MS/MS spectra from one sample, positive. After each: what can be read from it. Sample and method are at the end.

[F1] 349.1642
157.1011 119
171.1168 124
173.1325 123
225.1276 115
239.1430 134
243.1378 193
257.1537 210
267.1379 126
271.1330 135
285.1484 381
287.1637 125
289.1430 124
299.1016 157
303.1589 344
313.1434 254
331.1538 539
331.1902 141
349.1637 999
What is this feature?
The ion is C19H25O6+. Retention time: 6.5 min.
Peak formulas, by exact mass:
  349.1637 C19H25O6+ precursor
  331.1538 C19H23O5+ loss of H2O
  313.1434 C19H21O4+ loss of 2 H2O
  303.1589 C18H23O4+ loss of CH2O2
  289.1430 C17H21O4+ loss of C2H4O2
  287.1637 C18H23O3+ loss of CH2O3
  285.1484 C18H21O3+ loss of CH2O2 + H2O
  271.1330 C17H19O3+ loss of C2H6O3
  267.1379 C18H19O2+ loss of CH6O4
  257.1537 C17H21O2+ loss of C2H4O4
  243.1378 C16H19O2+
  239.1430 C17H19O+
  225.1276 C16H17O+
  173.1325 C13H17+
  171.1168 C13H15+
  157.1011 C12H13+

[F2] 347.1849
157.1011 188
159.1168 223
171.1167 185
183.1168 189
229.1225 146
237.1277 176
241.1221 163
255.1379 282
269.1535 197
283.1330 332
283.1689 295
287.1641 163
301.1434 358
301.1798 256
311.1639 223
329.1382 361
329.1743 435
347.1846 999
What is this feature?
The ion is C20H27O5+. Retention time: 6.5 min.
Peak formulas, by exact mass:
  347.1846 C20H27O5+ precursor
  329.1743 C20H25O4+ loss of H2O
  311.1639 C20H23O3+ loss of 2 H2O
  301.1798 C19H25O3+ loss of CH2O2
  301.1434 C18H21O4+ loss of C2H6O
  287.1641 C18H23O3+ loss of C2H4O2
  283.1689 C19H23O2+ loss of CH2O2 + H2O
  283.1330 C18H19O3+ loss of C2H8O2
  269.1535 C18H21O2+ loss of C2H6O3
  255.1379 C17H19O2+ loss of C3H8O3
  241.1221 C16H17O2+
  237.1277 C17H17O+
  229.1225 C15H17O2+
  183.1168 C14H15+
  171.1167 C13H15+
  159.1168 C12H15+
  157.1011 C12H13+

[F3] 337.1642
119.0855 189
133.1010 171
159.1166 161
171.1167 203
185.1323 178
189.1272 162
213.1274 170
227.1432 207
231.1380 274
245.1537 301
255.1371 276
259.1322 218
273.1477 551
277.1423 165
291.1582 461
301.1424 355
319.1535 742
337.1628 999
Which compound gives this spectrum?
The ion is C18H25O6+. Retention time: 6.5 min.
Peak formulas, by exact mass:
  337.1628 C18H25O6+ precursor
  319.1535 C18H23O5+ loss of H2O
  301.1424 C18H21O4+ loss of 2 H2O
  291.1582 C17H23O4+ loss of CH2O2
  273.1477 C17H21O3+ loss of CH2O2 + H2O
  259.1322 C16H19O3+ loss of C2H6O3
  255.1371 C17H19O2+ loss of CH6O4
  245.1537 C16H21O2+ loss of C2H4O4
  231.1380 C15H19O2+
  227.1432 C16H19O+
  213.1274 C15H17O+
  189.1272 C13H17O+
  185.1323 C14H17+
  171.1167 C13H15+
  159.1166 C12H15+
  133.1010 C10H13+
  119.0855 C9H11+

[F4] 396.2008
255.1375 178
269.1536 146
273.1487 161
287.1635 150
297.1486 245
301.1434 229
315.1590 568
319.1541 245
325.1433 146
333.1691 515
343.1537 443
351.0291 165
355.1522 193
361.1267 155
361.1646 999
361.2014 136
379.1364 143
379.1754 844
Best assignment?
The ion is C20H30NO7+. Retention time: 6.6 min.
Peak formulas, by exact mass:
  379.1754 C20H27O7+ loss of NH3
  361.1646 C20H25O6+ loss of H2O + NH3
  343.1537 C20H23O5+ loss of 2 H2O + NH3
  333.1691 C19H25O5+ loss of CH5NO2
  325.1433 C20H21O4+ loss of H9NO3
  319.1541 C18H23O5+ loss of C2H7NO2
  315.1590 C19H23O4+ loss of CH7NO3
  301.1434 C18H21O4+ loss of C2H9NO3
  297.1486 C19H21O3+ loss of CH9NO4
  287.1635 C18H23O3+
  273.1487 C17H21O3+
  269.1536 C18H21O2+
  255.1375 C17H19O2+

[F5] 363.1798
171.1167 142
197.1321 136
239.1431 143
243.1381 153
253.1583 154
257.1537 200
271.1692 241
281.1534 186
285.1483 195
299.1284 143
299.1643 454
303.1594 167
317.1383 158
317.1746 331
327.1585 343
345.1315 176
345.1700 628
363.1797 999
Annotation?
Likely formula C20H26O6 ([M+H]+, ion C20H27O6+). Retention time: 6.6 min.
Peak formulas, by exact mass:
  363.1797 C20H27O6+ precursor
  345.1700 C20H25O5+ loss of H2O
  327.1585 C20H23O4+ loss of 2 H2O
  317.1746 C19H25O4+ loss of CH2O2
  317.1383 C18H21O5+ loss of C2H6O
  303.1594 C18H23O4+ loss of C2H4O2
  299.1643 C19H23O3+ loss of CH2O2 + H2O
  299.1284 C18H19O4+ loss of C2H8O2
  285.1483 C18H21O3+ loss of C2H6O3
  281.1534 C19H21O2+ loss of CH6O4
  271.1692 C18H23O2+ loss of C2H4O4
  257.1537 C17H21O2+
  253.1583 C18H21O+
  243.1381 C16H19O2+
  239.1431 C17H19O+
  197.1321 C15H17+
  171.1167 C13H15+

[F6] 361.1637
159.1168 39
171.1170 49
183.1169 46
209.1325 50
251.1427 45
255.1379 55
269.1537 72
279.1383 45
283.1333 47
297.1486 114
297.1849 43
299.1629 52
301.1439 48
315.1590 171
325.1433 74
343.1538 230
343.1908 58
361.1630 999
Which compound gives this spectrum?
The ion is C20H25O6+. Retention time: 6.6 min.
Peak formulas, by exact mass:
  361.1630 C20H25O6+ precursor
  343.1538 C20H23O5+ loss of H2O
  325.1433 C20H21O4+ loss of 2 H2O
  315.1590 C19H23O4+ loss of CH2O2
  301.1439 C18H21O4+ loss of C2H4O2
  297.1486 C19H21O3+ loss of CH2O2 + H2O
  283.1333 C18H19O3+ loss of C2H6O3
  279.1383 C19H19O2+ loss of CH6O4
  269.1537 C18H21O2+ loss of C2H4O4
  255.1379 C17H19O2+
  251.1427 C18H19O+
  209.1325 C16H17+
  183.1169 C14H15+
  171.1170 C13H15+
  159.1168 C12H15+

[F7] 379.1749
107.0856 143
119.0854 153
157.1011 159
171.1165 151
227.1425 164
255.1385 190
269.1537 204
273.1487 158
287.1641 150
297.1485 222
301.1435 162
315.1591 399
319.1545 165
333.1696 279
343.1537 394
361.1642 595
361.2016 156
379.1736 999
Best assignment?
The ion is C20H27O7+. Retention time: 6.6 min.
Peak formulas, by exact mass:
  379.1736 C20H27O7+ precursor
  361.1642 C20H25O6+ loss of H2O
  343.1537 C20H23O5+ loss of 2 H2O
  333.1696 C19H25O5+ loss of CH2O2
  319.1545 C18H23O5+ loss of C2H4O2
  315.1591 C19H23O4+ loss of CH2O2 + H2O
  301.1435 C18H21O4+ loss of C2H6O3
  297.1485 C19H21O3+ loss of CH6O4
  287.1641 C18H23O3+ loss of C2H4O4
  273.1487 C17H21O3+
  269.1537 C18H21O2+
  255.1385 C17H19O2+
  227.1425 C16H19O+
  171.1165 C13H15+
  157.1011 C12H13+
  119.0854 C9H11+
  107.0856 C8H11+

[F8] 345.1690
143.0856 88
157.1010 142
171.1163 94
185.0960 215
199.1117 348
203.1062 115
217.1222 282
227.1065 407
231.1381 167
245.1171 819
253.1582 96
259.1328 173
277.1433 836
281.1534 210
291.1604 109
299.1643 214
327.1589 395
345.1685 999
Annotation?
The ion is C20H25O5+. Retention time: 6.6 min.
Peak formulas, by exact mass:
  345.1685 C20H25O5+ precursor
  327.1589 C20H23O4+ loss of H2O
  299.1643 C19H23O3+ loss of CH2O2
  281.1534 C19H21O2+ loss of CH2O2 + H2O
  277.1433 C16H21O4+ loss of C4H4O
  259.1328 C16H19O3+ loss of C4H6O2
  253.1582 C18H21O+ loss of C2H4O4
  245.1171 C15H17O3+
  231.1381 C15H19O2+
  227.1065 C15H15O2+
  217.1222 C14H17O2+
  203.1062 C13H15O2+
  199.1117 C14H15O+
  185.0960 C13H13O+
  171.1163 C13H15+
  157.1010 C12H13+
  143.0856 C11H11+

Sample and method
Source given for the study: environmental samples
Instrument: Q Exactive
Preparation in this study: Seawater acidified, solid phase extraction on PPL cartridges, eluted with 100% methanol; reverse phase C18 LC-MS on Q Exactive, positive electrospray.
Sample: material: dissolved organic matter from seawater (PPL extract); method: C18 reverse phase, Q Exactive, positive ESI; extract: solid phase extraction (PPL), methanol; setting: oxycline
Dataset: Lab ETNP 2017 and 2018
MassIVE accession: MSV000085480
